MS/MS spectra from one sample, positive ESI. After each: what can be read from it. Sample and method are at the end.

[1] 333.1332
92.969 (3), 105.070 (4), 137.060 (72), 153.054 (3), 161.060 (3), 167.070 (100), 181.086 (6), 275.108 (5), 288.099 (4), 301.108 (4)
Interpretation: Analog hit: Epiafzelechin Trimethyl Ether | COc1ccc(C2Oc3cc(OC)cc(OC)c3CC2O)cc1 | [M+H]+ | delta +15.9949 | +O. That gives C18H20O6 ([M+H]+). The scaffold is a hypothesis. Retention time: 122 s.
Annotated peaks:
m/z 181.086 C10H13O3+
m/z 167.070 C9H11O3+
m/z 161.060 C10H9O2+
m/z 153.054 C8H9O3+
m/z 137.060 C8H9O2+
m/z 105.070 C8H9+

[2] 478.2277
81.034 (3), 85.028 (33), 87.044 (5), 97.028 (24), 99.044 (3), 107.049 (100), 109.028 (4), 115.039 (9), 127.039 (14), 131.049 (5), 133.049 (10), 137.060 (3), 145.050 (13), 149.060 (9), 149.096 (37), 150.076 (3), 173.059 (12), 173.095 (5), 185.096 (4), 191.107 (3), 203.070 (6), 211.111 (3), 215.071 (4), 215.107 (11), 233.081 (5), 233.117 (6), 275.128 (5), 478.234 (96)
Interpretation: [M+NH4]+, C21H32O11, CC(CCc1ccc(O)cc1)OC1OC(COC2OC(CO)C(O)C2O)C(O)C(O)C1O, 4-(4-Hydroxyphenyl)-2-butanyl 6-O-[(4xi)-alpha-L-threo-pentofuranosyl]-beta-D-glucopyranoside [level 2] Regioisomers cannot be ruled out by MS2. (Lipids and lipid-like molecules > Fatty Acyls). Retention time: 155 s.
Annotated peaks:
m/z 233.117 C14H17O3+
m/z 233.081 C13H13O4+
m/z 215.107 C14H15O2+
m/z 215.071 C13H11O3+
m/z 211.111 C15H15O+
m/z 203.070 C12H11O3+
m/z 191.107 C12H15O2+
m/z 185.096 C13H13O+
m/z 173.095 C12H13O+
m/z 173.059 C11H9O2+
m/z 150.076 C5H12NO4+
m/z 149.096 C10H13O+
m/z 149.060 C9H9O2+
m/z 145.050 C6H9O4+
m/z 137.060 C8H9O2+
m/z 133.049 C5H9O4+
m/z 131.049 C9H7O+
m/z 127.039 C6H7O3+
m/z 115.039 C5H7O3+
m/z 109.028 C6H5O2+
m/z 107.049 C7H7O+
m/z 97.028 C5H5O2+
m/z 87.044 C4H7O2+
m/z 85.028 C4H5O2+
m/z 81.034 C5H5O+

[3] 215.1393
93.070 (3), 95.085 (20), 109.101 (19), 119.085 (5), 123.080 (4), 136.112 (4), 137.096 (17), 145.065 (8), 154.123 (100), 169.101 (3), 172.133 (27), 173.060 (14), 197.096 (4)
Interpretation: C10H19N2O3+; most likely C10H18N2O3 as [M+H]+. No structure assigned. Retention time: 160 s.
Annotated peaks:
m/z 172.133 C9H18NO2+
m/z 154.123 C9H16NO+
m/z 137.096 C9H13O+
m/z 119.085 C9H11+
m/z 109.101 C8H13+
m/z 95.085 C7H11+
Structure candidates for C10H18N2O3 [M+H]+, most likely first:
Dethiobiotin, CC1NC(=O)NC1CCCCCC(=O)O: 38%
2-[1-[(carbamoylamino)methyl]cyclohexyl]acetic acid, NC(=O)NCC1(CC(=O)O)CCCCC1: 4%
other: 58%

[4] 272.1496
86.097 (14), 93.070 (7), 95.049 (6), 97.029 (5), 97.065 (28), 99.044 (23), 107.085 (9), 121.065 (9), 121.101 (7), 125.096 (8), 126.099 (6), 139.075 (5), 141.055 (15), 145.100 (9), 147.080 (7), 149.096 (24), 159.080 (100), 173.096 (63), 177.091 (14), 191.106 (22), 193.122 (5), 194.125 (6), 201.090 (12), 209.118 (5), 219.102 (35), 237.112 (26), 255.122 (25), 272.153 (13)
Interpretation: Ion formula probably C13H22NO5+. Retention time: 166 s.
Annotated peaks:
m/z 255.122 C13H19O5+
m/z 237.112 C13H17O4+
m/z 219.102 C13H15O3+
m/z 201.090 C13H13O2+
m/z 193.122 C12H17O2+
m/z 191.106 C12H15O2+
m/z 177.091 C11H13O2+
m/z 173.096 C12H13O+
m/z 159.080 C11H11O+
m/z 149.096 C10H13O+
m/z 147.080 C10H11O+
m/z 145.100 C11H13+
m/z 141.055 C7H9O3+
m/z 139.075 C8H11O2+
m/z 121.065 C8H9O+
m/z 107.085 C8H11+
m/z 99.044 C5H7O2+
m/z 97.065 C6H9O+
m/z 97.029 C5H5O2+
m/z 95.049 C6H7O+
m/z 93.070 C7H9+

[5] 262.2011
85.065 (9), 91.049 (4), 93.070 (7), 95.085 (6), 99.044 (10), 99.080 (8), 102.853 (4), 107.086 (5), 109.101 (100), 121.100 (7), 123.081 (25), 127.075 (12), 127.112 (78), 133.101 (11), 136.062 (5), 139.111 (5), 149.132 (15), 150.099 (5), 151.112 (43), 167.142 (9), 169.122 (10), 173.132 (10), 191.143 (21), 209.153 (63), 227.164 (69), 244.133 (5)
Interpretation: C13H28NO4+; most likely C13H24O4 as [M+NH4]+. No structure assigned. Retention time: 177 s.
Annotated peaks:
m/z 227.164 C13H23O3+
m/z 209.153 C13H21O2+
m/z 191.143 C13H19O+
m/z 173.132 C13H17+
m/z 169.122 C10H17O2+
m/z 167.142 C11H19O+
m/z 151.112 C10H15O+
m/z 149.132 C11H17+
m/z 139.111 C9H15O+
m/z 127.112 C8H15O+
m/z 127.075 C7H11O2+
m/z 109.101 C8H13+
m/z 107.086 C8H11+
m/z 99.080 C6H11O+
m/z 99.044 C5H7O2+
m/z 95.085 C7H11+
m/z 93.070 C7H9+
m/z 85.065 C5H9O+
Structure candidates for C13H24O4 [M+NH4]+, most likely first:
CC(=O)CCC(O)C1(C)CCC(C(C)(C)O)O1: 11%
other: 89%

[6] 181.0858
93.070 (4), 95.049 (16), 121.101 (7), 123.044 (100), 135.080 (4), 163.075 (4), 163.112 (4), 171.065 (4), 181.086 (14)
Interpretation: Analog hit: Vanillin | COc1cc(C=O)ccc1O | [M+H]+ | delta +28.0313 | +C2H4. Likely C10H12O3, observed as [M+H]+. Treat the relationship as a lead only. Retention time: 189 s.
Annotated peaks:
m/z 181.086 precursor
m/z 163.075 C10H11O2+
m/z 123.044 C7H7O2+
m/z 95.049 C6H7O+
m/z 93.070 C7H9+

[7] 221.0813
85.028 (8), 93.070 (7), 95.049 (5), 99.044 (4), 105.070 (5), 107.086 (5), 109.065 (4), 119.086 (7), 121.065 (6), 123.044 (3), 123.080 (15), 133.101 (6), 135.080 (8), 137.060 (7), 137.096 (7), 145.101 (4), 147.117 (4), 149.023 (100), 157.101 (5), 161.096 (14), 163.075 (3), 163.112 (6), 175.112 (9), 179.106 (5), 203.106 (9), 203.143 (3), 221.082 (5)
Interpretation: Composition C12H13O4+; not identified further. Retention time: 202 s.
Annotated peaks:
m/z 221.082 precursor
m/z 149.023 C8H5O3+
m/z 137.096 C9H13O+
m/z 137.060 C8H9O2+
m/z 121.065 C8H9O+
m/z 119.086 C9H11+
m/z 109.065 C7H9O+
m/z 107.086 C8H11+
m/z 105.070 C8H9+
m/z 95.049 C6H7O+
m/z 93.070 C7H9+
m/z 85.028 C4H5O2+

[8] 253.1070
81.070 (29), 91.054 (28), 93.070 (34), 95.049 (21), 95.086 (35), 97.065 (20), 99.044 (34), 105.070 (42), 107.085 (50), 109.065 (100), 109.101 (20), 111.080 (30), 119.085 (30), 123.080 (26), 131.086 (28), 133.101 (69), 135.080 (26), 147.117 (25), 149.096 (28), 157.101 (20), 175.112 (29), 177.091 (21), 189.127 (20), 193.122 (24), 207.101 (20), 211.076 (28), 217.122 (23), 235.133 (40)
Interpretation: C13H17O5+; most likely C13H16O5 as [M+H]+. No structure assigned. Retention time: 210 s.
Annotated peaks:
m/z 207.101 C12H15O3+
m/z 177.091 C11H13O2+
m/z 175.112 C12H15O+
m/z 157.101 C12H13+
m/z 149.096 C10H13O+
m/z 147.117 C11H15+
m/z 131.086 C10H11+
m/z 119.085 C9H11+
m/z 111.080 C7H11O+
m/z 109.101 C8H13+
m/z 109.065 C7H9O+
m/z 107.085 C8H11+
m/z 105.070 C8H9+
m/z 99.044 C5H7O2+
m/z 97.065 C6H9O+
m/z 95.086 C7H11+
m/z 95.049 C6H7O+
m/z 93.070 C7H9+
m/z 91.054 C7H7+
m/z 81.070 C6H9+

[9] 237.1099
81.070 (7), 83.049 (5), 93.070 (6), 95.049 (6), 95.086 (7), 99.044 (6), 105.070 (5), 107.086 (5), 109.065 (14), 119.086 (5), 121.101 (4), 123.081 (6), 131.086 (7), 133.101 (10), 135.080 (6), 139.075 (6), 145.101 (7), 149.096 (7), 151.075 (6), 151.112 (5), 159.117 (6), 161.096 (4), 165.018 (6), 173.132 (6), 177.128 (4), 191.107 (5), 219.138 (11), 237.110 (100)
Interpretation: Composition C11H18NaO4+; not identified further. This ion alone may not settle the call. Retention time: 216 s.
Annotated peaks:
m/z 237.110 precursor
m/z 161.096 C11H13O+
m/z 151.112 C10H15O+
m/z 151.075 C9H11O2+
m/z 149.096 C10H13O+
m/z 145.101 C11H13+
m/z 139.075 C8H11O2+
m/z 131.086 C10H11+
m/z 119.086 C9H11+
m/z 109.065 C7H9O+
m/z 107.086 C8H11+
m/z 105.070 C8H9+
m/z 99.044 C5H7O2+
m/z 95.086 C7H11+
m/z 95.049 C6H7O+
m/z 93.070 C7H9+
m/z 83.049 C5H7O+
m/z 81.070 C6H9+

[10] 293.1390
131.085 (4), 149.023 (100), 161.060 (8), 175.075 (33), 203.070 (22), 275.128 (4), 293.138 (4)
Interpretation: Composition C16H21O5+; not identified further. Retention time: 219 s.
Annotated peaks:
m/z 293.138 precursor
m/z 275.128 C16H19O4+
m/z 203.070 C12H11O3+
m/z 175.075 C11H11O2+
m/z 161.060 C10H9O2+
m/z 149.023 C8H5O3+

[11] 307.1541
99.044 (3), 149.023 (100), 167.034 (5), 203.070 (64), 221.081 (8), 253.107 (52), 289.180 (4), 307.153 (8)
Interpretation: Composition C17H23O5+; not identified further. Likely class: Benzene and substituted derivatives. Retention time: 254 s.
Annotated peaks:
m/z 307.153 precursor
m/z 253.107 C13H17O5+
m/z 221.081 C12H13O4+
m/z 203.070 C12H11O3+
m/z 167.034 C8H7O4+
m/z 149.023 C8H5O3+

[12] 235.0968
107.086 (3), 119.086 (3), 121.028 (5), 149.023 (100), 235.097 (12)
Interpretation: Composition C13H15O4+; not identified further. Retention time: 255 s.
Annotated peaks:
m/z 235.097 precursor
m/z 149.023 C8H5O3+
m/z 121.028 C7H5O2+
Structure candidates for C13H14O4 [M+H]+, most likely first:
O=C1OCCCCCOC(=O)c2ccccc21: 17%
4,4-dimethyl-3,5-dihydro-2,6-benzodioxonine-1,7-dione, CC1(C)COC(=O)c2ccccc2C(=O)OC1: 5%
CC1(C)COC(=O)c2cccc(c2)C(=O)OC1: 4%
other: 74%

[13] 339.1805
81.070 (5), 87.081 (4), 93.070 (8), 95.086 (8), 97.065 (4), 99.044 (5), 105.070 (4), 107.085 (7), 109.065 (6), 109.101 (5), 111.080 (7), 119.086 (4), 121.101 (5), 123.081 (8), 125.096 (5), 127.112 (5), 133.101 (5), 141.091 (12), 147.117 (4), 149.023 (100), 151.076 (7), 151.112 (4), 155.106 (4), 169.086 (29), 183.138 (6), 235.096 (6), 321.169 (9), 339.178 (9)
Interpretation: Ion formula probably C18H27O6+. Retention time: 260 s.
Annotated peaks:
m/z 339.178 precursor
m/z 321.169 C18H25O5+
m/z 235.096 C13H15O4+
m/z 183.138 C11H19O2+
m/z 169.086 C9H13O3+
m/z 151.112 C10H15O+
m/z 151.076 C9H11O2+
m/z 149.023 C8H5O3+
m/z 141.091 C8H13O2+
m/z 127.112 C8H15O+
m/z 111.080 C7H11O+
m/z 109.101 C8H13+
m/z 109.065 C7H9O+
m/z 107.085 C8H11+
m/z 105.070 C8H9+
m/z 99.044 C5H7O2+
m/z 95.086 C7H11+
m/z 93.070 C7H9+
m/z 81.070 C6H9+

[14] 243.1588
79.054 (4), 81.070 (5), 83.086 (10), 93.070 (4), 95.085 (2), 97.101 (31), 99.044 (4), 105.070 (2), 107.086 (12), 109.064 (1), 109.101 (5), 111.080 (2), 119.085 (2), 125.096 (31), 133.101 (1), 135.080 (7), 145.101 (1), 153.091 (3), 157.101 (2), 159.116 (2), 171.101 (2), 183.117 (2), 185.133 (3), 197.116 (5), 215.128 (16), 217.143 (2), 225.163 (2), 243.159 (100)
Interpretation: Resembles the [M+H]+ spectrum of Azelaic acid (O=C(O)CCCCCCCC(=O)O, m/z 189.1121); the precursor differs by +C4H6. Formula C13H22O4, [M+H]+. The link is tentative. Retention time: 262 s.
Annotated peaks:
m/z 243.159 precursor
m/z 171.101 C9H15O3+
m/z 153.091 C9H13O2+
m/z 145.101 C11H13+
m/z 111.080 C7H11O+
m/z 109.101 C8H13+
m/z 109.064 C7H9O+
m/z 107.086 C8H11+
m/z 97.101 C7H13+
m/z 93.070 C7H9+
m/z 83.086 C6H11+
m/z 81.070 C6H9+
m/z 79.054 C6H7+

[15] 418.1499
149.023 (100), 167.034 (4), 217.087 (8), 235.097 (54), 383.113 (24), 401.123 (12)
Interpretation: C21H24NO8+; most likely C21H20O8 as [M+NH4]+. No structure assigned. Retention time: 285 s.
Annotated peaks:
m/z 401.123 C21H21O8+
m/z 383.113 C21H19O7+
m/z 235.097 C13H15O4+
m/z 217.087 C13H13O3+
m/z 149.023 C8H5O3+
Structure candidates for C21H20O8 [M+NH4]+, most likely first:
CC(C)(COC(=O)c1ccc(C(=O)O)cc1)COC(=O)c1ccc(C(=O)O)cc1: 16%
CC(C)(COC(=O)c1ccccc1C(=O)O)COC(=O)c1ccccc1C(=O)O: 7%
CC(C)(COC(=O)c1cccc(C(=O)O)c1)COC(=O)c1cccc(C(=O)O)c1: 7%
4-[5-(4-carboxybenzoyl)oxypentoxycarbonyl]benzoic acid, O=C(O)c1ccc(C(=O)OCCCCCOC(=O)c2ccc(C(=O)O)cc2)cc1: 4%
other: 66%

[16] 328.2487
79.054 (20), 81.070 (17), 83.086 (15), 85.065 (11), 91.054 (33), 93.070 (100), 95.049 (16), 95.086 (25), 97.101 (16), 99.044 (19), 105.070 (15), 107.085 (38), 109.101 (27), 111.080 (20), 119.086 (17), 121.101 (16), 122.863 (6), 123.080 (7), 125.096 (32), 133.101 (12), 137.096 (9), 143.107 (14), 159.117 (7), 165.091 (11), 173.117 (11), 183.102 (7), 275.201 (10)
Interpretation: C18H34NO4+; most likely C18H30O4 as [M+NH4]+. No structure assigned. Retention time: 299 s.
Annotated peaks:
m/z 275.201 C18H27O2+
m/z 183.102 C10H15O3+
m/z 173.117 C9H17O3+
m/z 165.091 C10H13O2+
m/z 159.117 C12H15+
m/z 143.107 C8H15O2+
m/z 137.096 C9H13O+
m/z 119.086 C9H11+
m/z 111.080 C7H11O+
m/z 109.101 C8H13+
m/z 107.085 C8H11+
m/z 105.070 C8H9+
m/z 99.044 C5H7O2+
m/z 97.101 C7H13+
m/z 95.086 C7H11+
m/z 95.049 C6H7O+
m/z 93.070 C7H9+
m/z 91.054 C7H7+
m/z 85.065 C5H9O+
m/z 83.086 C6H11+
m/z 81.070 C6H9+
m/z 79.054 C6H7+

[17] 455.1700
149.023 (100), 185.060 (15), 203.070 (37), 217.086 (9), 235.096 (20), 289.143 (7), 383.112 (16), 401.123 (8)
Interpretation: C25H27O8+; most likely C25H26O8 as [M+H]+. No structure assigned. Retention time: 308 s.
Annotated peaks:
m/z 401.123 C21H21O8+
m/z 383.112 C21H19O7+
m/z 289.143 C17H21O4+
m/z 235.096 C13H15O4+
m/z 217.086 C13H13O3+
m/z 203.070 C12H11O3+
m/z 185.060 C12H9O2+
m/z 149.023 C8H5O3+
Structure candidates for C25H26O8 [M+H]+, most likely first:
O=C1OCCCCCOC(=O)c2ccc(cc2)C(=O)OCCCCOC(=O)c2ccc1cc2 (in silico): 16%
other: 84%

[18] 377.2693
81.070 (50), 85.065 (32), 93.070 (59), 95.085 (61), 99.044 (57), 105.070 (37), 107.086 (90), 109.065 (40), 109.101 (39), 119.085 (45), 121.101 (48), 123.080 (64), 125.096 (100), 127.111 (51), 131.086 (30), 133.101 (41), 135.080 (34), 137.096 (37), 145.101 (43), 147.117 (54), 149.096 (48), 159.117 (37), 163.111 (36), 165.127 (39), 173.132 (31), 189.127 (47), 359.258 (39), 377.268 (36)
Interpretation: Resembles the [M+H-2H2O]+ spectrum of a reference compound (CC1CCC2(CO)C(C(=O)O)=CCCC2C1(C)CCC(CO)CCO, m/z 319.2268); the precursor differs by +C3H6O. That gives C23H37O4+. Treat the relationship as a lead only. Retention time: 309 s.
Annotated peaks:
m/z 377.268 precursor
m/z 359.258 C23H35O3+
m/z 189.127 C13H17O+
m/z 173.132 C13H17+
m/z 165.127 C11H17O+
m/z 163.111 C11H15O+
m/z 159.117 C12H15+
m/z 149.096 C10H13O+
m/z 147.117 C11H15+
m/z 145.101 C11H13+
m/z 137.096 C9H13O+
m/z 131.086 C10H11+
m/z 127.111 C8H15O+
m/z 119.085 C9H11+
m/z 109.101 C8H13+
m/z 107.086 C8H11+
m/z 105.070 C8H9+
m/z 95.085 C7H11+
m/z 93.070 C7H9+
m/z 85.065 C5H9O+
m/z 81.070 C6H9+

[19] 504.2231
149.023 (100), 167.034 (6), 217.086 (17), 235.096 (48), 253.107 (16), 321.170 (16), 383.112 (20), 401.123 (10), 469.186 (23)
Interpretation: C26H34NO9+; most likely C26H30O9 as [M+NH4]+. No structure assigned. Retention time: 324 s.
Annotated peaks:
m/z 469.186 C26H29O8+
m/z 401.123 C21H21O8+
m/z 321.170 C18H25O5+
m/z 253.107 C13H17O5+
m/z 235.096 C13H15O4+
m/z 217.086 C13H13O3+
m/z 167.034 C8H7O4+
m/z 149.023 C8H5O3+

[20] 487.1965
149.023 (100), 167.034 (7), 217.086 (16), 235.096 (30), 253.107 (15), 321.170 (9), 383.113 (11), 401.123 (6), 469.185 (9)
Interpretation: Composition C26H31O9+; not identified further. Retention time: 324 s.
Annotated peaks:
m/z 469.185 C26H29O8+
m/z 401.123 C21H21O8+
m/z 383.113 C21H19O7+
m/z 321.170 C18H25O5+
m/z 253.107 C13H17O5+
m/z 235.096 C13H15O4+
m/z 217.086 C13H13O3+
m/z 167.034 C8H7O4+
m/z 149.023 C8H5O3+

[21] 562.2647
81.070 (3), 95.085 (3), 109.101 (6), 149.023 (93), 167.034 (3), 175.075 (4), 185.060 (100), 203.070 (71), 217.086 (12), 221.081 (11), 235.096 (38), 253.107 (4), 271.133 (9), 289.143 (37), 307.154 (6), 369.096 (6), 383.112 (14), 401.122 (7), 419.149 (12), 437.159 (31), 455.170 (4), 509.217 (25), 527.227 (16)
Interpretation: C29H40NO10+; most likely C29H36O10 as [M+NH4]+. No structure assigned. Retention time: 331 s.
Annotated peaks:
m/z 527.227 C29H35O9+
m/z 509.217 C29H33O8+
m/z 401.122 C21H21O8+
m/z 307.154 C17H23O5+
m/z 289.143 C17H21O4+
m/z 271.133 C17H19O3+
m/z 235.096 C13H15O4+
m/z 221.081 C12H13O4+
m/z 217.086 C13H13O3+
m/z 203.070 C12H11O3+
m/z 185.060 C12H9O2+
m/z 175.075 C11H11O2+
m/z 149.023 C8H5O3+
m/z 109.101 C8H13+

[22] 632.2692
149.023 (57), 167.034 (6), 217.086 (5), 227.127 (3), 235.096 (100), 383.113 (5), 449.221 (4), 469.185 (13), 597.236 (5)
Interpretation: C32H42NO12+; most likely C32H38O12 as [M+NH4]+. No structure assigned. Likely class: Carboxylic acids and derivatives. Retention time: 342 s.
Annotated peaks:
m/z 469.185 C26H29O8+
m/z 383.113 C21H19O7+
m/z 235.096 C13H15O4+
m/z 217.086 C13H13O3+
m/z 167.034 C8H7O4+
m/z 149.023 C8H5O3+

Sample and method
Species named by the depositors: Homo sapiens
Acquired on: Q Exactive
Extract: ethanol
Material: surface swab
Setting: house
Title: Homechem LCMS data
